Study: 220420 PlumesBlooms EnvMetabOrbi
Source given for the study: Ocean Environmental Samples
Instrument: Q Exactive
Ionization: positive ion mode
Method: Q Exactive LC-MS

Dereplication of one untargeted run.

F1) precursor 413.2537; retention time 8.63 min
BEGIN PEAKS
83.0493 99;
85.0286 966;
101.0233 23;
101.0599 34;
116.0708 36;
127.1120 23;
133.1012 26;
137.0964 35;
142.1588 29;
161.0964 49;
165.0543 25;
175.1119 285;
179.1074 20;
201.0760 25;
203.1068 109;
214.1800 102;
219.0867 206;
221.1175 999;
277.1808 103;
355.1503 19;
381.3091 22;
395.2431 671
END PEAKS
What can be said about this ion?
Best ion formula, uncertain: C22H37O7+.
Peak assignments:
  83.0493: C5H7O+
  85.0286: C4H5O2+
  161.0964: C11H13O+
  175.1119: C12H15O+
  203.1068: C13H15O2+
  219.0867: C9H15O6+
  221.1175: C13H17O3+
  277.1808: C17H25O3+
  395.2431: C22H35O6+

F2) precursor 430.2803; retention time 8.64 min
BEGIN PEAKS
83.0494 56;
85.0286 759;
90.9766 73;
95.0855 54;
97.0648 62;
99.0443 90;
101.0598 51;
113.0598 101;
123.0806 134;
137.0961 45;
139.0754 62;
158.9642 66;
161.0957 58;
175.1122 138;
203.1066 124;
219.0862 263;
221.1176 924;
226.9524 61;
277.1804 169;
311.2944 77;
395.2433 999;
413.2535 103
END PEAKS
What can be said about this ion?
Ion formula C22H40NO7+; adduct and structure open.
Peak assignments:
  83.0494: C5H7O+
  85.0286: C4H5O2+
  95.0855: C7H11+
  97.0648: C6H9O+
  99.0443: C5H7O2+
  101.0598: C5H9O2+
  113.0598: C6H9O2+
  123.0806: C8H11O+
  137.0961: C9H13O+
  139.0754: C8H11O2+
  161.0957: C11H13O+
  175.1122: C12H15O+
  203.1066: C13H15O2+
  219.0862: C9H15O6+
  221.1176: C13H17O3+
  311.2944: C20H39O2+
  395.2433: C22H35O6+
  413.2535: C22H37O7+

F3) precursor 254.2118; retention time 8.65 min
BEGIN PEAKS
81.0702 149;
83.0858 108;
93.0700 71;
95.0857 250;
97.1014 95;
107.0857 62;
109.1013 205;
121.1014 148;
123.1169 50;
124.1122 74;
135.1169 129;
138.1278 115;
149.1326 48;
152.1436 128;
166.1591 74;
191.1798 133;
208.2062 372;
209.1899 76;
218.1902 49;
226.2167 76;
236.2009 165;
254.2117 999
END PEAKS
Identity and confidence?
Ion formula C15H28NO2+; adduct and structure open.
Peak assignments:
  81.0702: C6H9+
  83.0858: C6H11+
  93.0700: C7H9+
  95.0857: C7H11+
  97.1014: C7H13+
  107.0857: C8H11+
  109.1013: C8H13+
  121.1014: C9H13+
  123.1169: C9H15+
  124.1122: C8H14N+
  135.1169: C10H15+
  138.1278: C9H16N+
  149.1326: C11H17+
  152.1436: C10H18N+
  166.1591: C11H20N+
  191.1798: C14H23+
  208.2062: C14H26N+
  209.1899: C14H25O+
  218.1902: C15H24N+
  226.2167: C14H28NO+
  236.2009: C15H26NO+
  254.2117: precursor

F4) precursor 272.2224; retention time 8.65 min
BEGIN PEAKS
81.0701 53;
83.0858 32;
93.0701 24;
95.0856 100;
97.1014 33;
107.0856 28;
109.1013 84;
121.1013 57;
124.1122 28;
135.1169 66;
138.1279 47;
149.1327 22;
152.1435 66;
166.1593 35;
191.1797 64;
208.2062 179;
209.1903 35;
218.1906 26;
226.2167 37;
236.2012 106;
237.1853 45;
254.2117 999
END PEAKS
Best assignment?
C15H30NO3+; most likely C15H29NO3 as [M+H]+. No structure assigned.
Possible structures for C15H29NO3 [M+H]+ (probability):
  15-amino-15-oxopentadecanoic acid, NC(=O)CCCCCCCCCCCCCC(=O)O (in silico), p=0.16
  something else, p=0.84
Peak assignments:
  81.0701: C6H9+
  95.0856: C7H11+
  109.1013: C8H13+
  121.1013: C9H13+
  135.1169: C10H15+
  138.1279: C9H16N+
  152.1435: C10H18N+
  191.1797: C14H23+
  208.2062: C14H26N+
  236.2012: C15H26NO+
  237.1853: C15H25O2+
  254.2117: C15H28NO2+

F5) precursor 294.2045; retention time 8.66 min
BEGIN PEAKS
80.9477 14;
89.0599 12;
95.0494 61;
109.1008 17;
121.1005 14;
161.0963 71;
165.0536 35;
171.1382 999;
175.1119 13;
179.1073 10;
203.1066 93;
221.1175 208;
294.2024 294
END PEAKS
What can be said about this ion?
C15H29NNaO3+; most likely C15H29NO3 as [M+Na]+. No structure assigned. This ion alone may not settle the call.
Peak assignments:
  95.0494: C6H7O+
  161.0963: C11H13O+
  171.1382: C10H19O2+
  294.2024: precursor

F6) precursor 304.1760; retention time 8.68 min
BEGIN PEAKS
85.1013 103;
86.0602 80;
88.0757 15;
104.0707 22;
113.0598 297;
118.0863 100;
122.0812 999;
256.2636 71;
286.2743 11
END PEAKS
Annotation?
Ion formula C14H26NO6+; adduct and structure open.
Peak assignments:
  85.1013: C6H13+
  113.0598: C6H9O2+

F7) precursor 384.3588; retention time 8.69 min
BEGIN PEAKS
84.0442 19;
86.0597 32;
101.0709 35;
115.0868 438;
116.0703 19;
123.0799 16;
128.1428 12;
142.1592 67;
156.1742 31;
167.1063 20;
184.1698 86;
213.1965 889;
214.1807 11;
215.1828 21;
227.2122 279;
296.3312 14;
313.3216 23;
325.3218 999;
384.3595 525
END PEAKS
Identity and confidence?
C22H46N3O2+; most likely C22H45N3O2 as [M+H]+. No structure assigned.
Peak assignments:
  115.0868: C5H11N2O+
  142.1592: C9H20N+
  184.1698: C11H22NO+
  213.1965: C12H25N2O+
  227.2122: C13H27N2O+
  325.3218: C20H41N2O+
  384.3595: precursor

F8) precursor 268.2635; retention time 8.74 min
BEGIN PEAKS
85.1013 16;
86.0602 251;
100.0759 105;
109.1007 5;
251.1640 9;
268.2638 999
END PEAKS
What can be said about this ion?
Ion formula C17H34NO+; adduct and structure open.
Possible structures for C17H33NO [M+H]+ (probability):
  1-tridecylpyrrolidin-2-one, CCCCCCCCCCCCCN1CCCC1=O, p=0.12
  something else, p=0.88
Peak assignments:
  85.1013: C6H13+
  86.0602: C4H8NO+
  100.0759: C5H10NO+
  268.2638: precursor

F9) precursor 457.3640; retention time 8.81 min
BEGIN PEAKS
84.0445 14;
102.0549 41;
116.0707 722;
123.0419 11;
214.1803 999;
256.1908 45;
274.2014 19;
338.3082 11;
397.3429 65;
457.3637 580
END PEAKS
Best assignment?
C25H49N2O5+; most likely C25H48N2O5 as [M+H]+. No structure assigned.
Peak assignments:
  102.0549: C4H8NO2+
  116.0707: C5H10NO2+
  214.1803: C12H24NO2+
  256.1908: C14H26NO3+
  397.3429: C23H45N2O3+
  457.3637: precursor

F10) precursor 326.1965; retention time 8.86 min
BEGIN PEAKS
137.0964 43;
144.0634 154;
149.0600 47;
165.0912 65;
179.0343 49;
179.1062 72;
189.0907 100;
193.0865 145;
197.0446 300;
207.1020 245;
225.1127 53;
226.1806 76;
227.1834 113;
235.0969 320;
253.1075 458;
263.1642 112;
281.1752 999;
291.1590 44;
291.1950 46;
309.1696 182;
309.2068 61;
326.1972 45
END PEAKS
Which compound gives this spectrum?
C17H28NO5+; most likely C17H24O5 as [M+NH4]+. No structure assigned.
Peak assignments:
  137.0964: C9H13O+
  149.0600: C9H9O2+
  165.0912: C10H13O2+
  179.0343: C9H7O4+
  179.1062: C11H15O2+
  193.0865: C11H13O3+
  197.0446: C9H9O5+
  207.1020: C12H15O3+
  225.1127: C12H17O4+
  226.1806: C13H24NO2+
  253.1075: C13H17O5+
  263.1642: C16H23O3+
  281.1752: C16H25O4+
  291.1590: C17H23O4+
  309.1696: C17H25O5+
  326.1972: precursor

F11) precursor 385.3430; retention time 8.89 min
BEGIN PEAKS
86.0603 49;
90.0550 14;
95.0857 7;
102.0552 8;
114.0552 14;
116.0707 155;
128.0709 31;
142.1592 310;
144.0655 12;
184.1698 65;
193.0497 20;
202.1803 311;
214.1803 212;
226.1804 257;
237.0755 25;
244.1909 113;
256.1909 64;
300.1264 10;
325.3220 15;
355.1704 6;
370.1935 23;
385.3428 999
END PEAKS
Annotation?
C22H45N2O3+; most likely C22H44N2O3 as [M+H]+. No structure assigned.
Peak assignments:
  86.0603: C4H8NO+
  90.0550: C3H8NO2+
  114.0552: C5H8NO2+
  116.0707: C5H10NO2+
  128.0709: C6H10NO2+
  142.1592: C9H20N+
  184.1698: C11H22NO+
  202.1803: C11H24NO2+
  214.1803: C12H24NO2+
  226.1804: C13H24NO2+
  244.1909: C13H26NO3+
  256.1909: C14H26NO3+
  325.3220: C20H41N2O+
  385.3428: precursor

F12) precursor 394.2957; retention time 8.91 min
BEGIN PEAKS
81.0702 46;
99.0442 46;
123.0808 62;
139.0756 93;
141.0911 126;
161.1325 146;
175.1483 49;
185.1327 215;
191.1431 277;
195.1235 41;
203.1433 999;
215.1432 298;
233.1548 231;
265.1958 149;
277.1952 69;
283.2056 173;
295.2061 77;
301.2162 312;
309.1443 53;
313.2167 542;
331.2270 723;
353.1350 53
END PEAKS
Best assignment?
Ion formula C23H40NO4+; adduct and structure open.
Peak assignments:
  81.0702: C6H9+
  99.0442: C5H7O2+
  123.0808: C8H11O+
  139.0756: C8H11O2+
  141.0911: C8H13O2+
  161.1325: C12H17+
  175.1483: C13H19+
  185.1327: C14H17+
  191.1431: C13H19O+
  203.1433: C14H19O+
  215.1432: C15H19O+
  233.1548: C15H21O2+
  265.1958: C20H25+
  277.1952: C21H25+
  283.2056: C20H27O+
  295.2061: C21H27O+
  301.2162: C20H29O2+
  313.2167: C21H29O2+
  331.2270: C21H31O3+

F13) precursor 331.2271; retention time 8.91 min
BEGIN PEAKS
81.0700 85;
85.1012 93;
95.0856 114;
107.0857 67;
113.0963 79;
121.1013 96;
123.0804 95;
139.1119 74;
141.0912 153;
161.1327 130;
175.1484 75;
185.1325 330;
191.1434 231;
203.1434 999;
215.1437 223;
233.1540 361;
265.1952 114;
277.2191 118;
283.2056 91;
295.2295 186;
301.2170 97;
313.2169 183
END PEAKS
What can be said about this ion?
Ion formula C21H31O3+; adduct and structure open.
Peak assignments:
  81.0700: C6H9+
  85.1012: C6H13+
  95.0856: C7H11+
  107.0857: C8H11+
  113.0963: C7H13O+
  121.1013: C9H13+
  123.0804: C8H11O+
  139.1119: C9H15O+
  141.0912: C8H13O2+
  161.1327: C12H17+
  175.1484: C13H19+
  185.1325: C14H17+
  191.1434: C13H19O+
  203.1434: C14H19O+
  215.1437: C15H19O+
  233.1540: C15H21O2+
  265.1952: C20H25+
  283.2056: C20H27O+
  301.2170: C20H29O2+
  313.2169: C21H29O2+

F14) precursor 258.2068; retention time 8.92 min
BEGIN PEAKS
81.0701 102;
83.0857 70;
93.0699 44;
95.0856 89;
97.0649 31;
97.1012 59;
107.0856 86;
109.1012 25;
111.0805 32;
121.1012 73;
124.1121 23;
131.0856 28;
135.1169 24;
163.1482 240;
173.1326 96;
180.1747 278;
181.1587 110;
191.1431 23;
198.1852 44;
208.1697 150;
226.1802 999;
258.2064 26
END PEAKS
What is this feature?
Ion formula C14H28NO3+; adduct and structure open. Likely class: Fatty Acyls.
Peak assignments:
  81.0701: C6H9+
  83.0857: C6H11+
  93.0699: C7H9+
  95.0856: C7H11+
  97.1012: C7H13+
  107.0856: C8H11+
  121.1012: C9H13+
  163.1482: C12H19+
  173.1326: C13H17+
  180.1747: C12H22N+
  181.1587: C12H21O+
  198.1852: C12H24NO+
  208.1697: C13H22NO+
  226.1802: C13H24NO2+
  258.2064: precursor

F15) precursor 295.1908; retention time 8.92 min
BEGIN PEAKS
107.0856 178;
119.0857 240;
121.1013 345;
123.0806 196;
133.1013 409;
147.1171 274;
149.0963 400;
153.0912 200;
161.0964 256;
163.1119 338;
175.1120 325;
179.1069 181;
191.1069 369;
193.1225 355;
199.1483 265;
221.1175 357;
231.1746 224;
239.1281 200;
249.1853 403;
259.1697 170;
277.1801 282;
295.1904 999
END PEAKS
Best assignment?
Ion formula C17H27O4+; adduct and structure open.
Peak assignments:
  107.0856: C8H11+
  119.0857: C9H11+
  121.1013: C9H13+
  123.0806: C8H11O+
  133.1013: C10H13+
  147.1171: C11H15+
  149.0963: C10H13O+
  153.0912: C9H13O2+
  161.0964: C11H13O+
  163.1119: C11H15O+
  175.1120: C12H15O+
  179.1069: C11H15O2+
  191.1069: C12H15O2+
  193.1225: C12H17O2+
  199.1483: C15H19+
  221.1175: C13H17O3+
  231.1746: C16H23O+
  239.1281: C13H19O4+
  249.1853: C16H25O2+
  259.1697: C17H23O2+
  277.1801: C17H25O3+
  295.1904: precursor

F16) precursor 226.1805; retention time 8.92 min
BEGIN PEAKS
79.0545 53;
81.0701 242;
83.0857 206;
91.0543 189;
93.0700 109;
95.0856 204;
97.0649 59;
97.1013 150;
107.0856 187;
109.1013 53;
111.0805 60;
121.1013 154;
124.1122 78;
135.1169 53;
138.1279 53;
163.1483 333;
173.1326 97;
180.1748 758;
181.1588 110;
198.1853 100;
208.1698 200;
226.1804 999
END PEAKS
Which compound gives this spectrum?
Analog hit: Brassylic acid | O=C(O)CCCCCCCCCCCC(=O)O | [M+H-H2O]+ | delta -0.9840 | +HN -O. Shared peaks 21, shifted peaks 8. Ion formula C13H24NO2+. Probably O replaced by NH (such as acid to amide); the site is not known. The link is tentative. May be an in-source fragment of F11.
Peak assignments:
  79.0545: C6H7+
  81.0701: C6H9+
  83.0857: C6H11+
  91.0543: C7H7+
  93.0700: C7H9+
  95.0856: C7H11+
  97.0649: C6H9O+
  97.1013: C7H13+
  107.0856: C8H11+
  109.1013: C8H13+
  111.0805: C7H11O+
  121.1013: C9H13+
  124.1122: C8H14N+
  135.1169: C10H15+
  138.1279: C9H16N+
  163.1483: C12H19+
  173.1326: C13H17+
  180.1748: C12H22N+
  181.1588: C12H21O+
  208.1698: C13H22NO+
  226.1804: precursor

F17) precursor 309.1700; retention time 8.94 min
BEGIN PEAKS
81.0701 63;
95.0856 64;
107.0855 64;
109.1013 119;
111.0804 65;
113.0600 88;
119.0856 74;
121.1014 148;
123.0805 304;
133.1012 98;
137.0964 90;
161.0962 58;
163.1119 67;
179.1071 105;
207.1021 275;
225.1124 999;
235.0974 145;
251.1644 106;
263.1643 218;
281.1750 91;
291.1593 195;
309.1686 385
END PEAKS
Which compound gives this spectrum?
Ion formula C17H25O5+; adduct and structure open.
Peak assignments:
  81.0701: C6H9+
  95.0856: C7H11+
  107.0855: C8H11+
  109.1013: C8H13+
  111.0804: C7H11O+
  113.0600: C6H9O2+
  119.0856: C9H11+
  121.1014: C9H13+
  123.0805: C8H11O+
  133.1012: C10H13+
  137.0964: C9H13O+
  161.0962: C11H13O+
  163.1119: C11H15O+
  179.1071: C11H15O2+
  207.1021: C12H15O3+
  225.1124: C12H17O4+
  235.0974: C13H15O4+
  251.1644: C15H23O3+
  263.1643: C16H23O3+
  281.1750: C16H25O4+
  291.1593: C17H23O4+
  309.1686: precursor

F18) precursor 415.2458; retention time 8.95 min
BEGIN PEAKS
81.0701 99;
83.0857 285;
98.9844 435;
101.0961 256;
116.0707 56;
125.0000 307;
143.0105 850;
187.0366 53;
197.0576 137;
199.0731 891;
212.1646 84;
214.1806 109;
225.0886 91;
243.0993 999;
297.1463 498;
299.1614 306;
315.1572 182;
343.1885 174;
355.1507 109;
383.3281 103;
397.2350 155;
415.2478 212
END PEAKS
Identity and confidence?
[M+H]+ of C18H39O8P; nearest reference C(COP(=O)(OCCOCCCC)OCCOCCC(C)O)OCCCC, or a close isomer.
Peak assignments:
  81.0701: C6H9+
  83.0857: C6H11+
  98.9844: H4O4P+
  101.0961: C6H13O+
  125.0000: C2H6O4P+
  143.0105: C2H8O5P+
  187.0366: C4H12O6P+
  197.0576: C6H14O5P+
  199.0731: C6H16O5P+
  225.0886: C8H18O5P+
  243.0993: C8H20O6P+
  297.1463: C12H26O6P+
  299.1614: C12H28O6P+
  315.1572: C12H28O7P+
  343.1885: C14H32O7P+
  397.2350: C18H38O7P+
  415.2478: precursor

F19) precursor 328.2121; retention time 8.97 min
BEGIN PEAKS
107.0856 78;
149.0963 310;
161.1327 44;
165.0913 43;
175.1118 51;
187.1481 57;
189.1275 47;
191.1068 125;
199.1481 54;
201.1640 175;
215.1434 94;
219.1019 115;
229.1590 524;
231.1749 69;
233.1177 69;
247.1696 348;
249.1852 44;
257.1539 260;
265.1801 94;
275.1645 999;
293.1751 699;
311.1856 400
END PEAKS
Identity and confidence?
C17H30NO5+; most likely C17H26O5 as [M+NH4]+. No structure assigned.
Peak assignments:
  107.0856: C8H11+
  149.0963: C10H13O+
  161.1327: C12H17+
  165.0913: C10H13O2+
  175.1118: C12H15O+
  187.1481: C14H19+
  199.1481: C15H19+
  201.1640: C15H21+
  215.1434: C15H19O+
  229.1590: C16H21O+
  231.1749: C16H23O+
  233.1177: C14H17O3+
  247.1696: C16H23O2+
  249.1852: C16H25O2+
  257.1539: C17H21O2+
  265.1801: C16H25O3+
  275.1645: C17H23O3+
  293.1751: C17H25O4+
  311.1856: C17H27O5+

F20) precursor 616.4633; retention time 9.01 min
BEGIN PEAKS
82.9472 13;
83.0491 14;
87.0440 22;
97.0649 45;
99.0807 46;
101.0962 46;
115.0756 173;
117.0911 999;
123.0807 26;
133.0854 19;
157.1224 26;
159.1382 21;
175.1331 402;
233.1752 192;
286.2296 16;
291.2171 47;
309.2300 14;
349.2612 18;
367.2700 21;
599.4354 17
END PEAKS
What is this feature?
PPG (10), CC(O)COC(C)COC(C)COC(C)COC(C)COC(C)COC(C)COC(C)COC(C)COC(C)CO or a close isomer (C30H62O11, [M+NH4]+). Likely class: Organooxygen compounds.
Possible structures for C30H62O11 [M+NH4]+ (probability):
  PPG (10), CC(O)COC(C)COC(C)COC(C)COC(C)COC(C)COC(C)COC(C)COC(C)COC(C)CO, p=0.48
  CC(O)COC(C)COC(C)COC(C)COC(C)COCC(C)OCC(C)OCC(C)OCC(C)OCC(C)O, p=0.10
  something else, p=0.42
Peak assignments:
  97.0649: C6H9O+
  99.0807: C6H11O+
  101.0962: C6H13O+
  115.0756: C6H11O2+
  117.0911: C6H13O2+
  175.1331: C9H19O3+
  233.1752: C12H25O4+
  291.2171: C15H31O5+
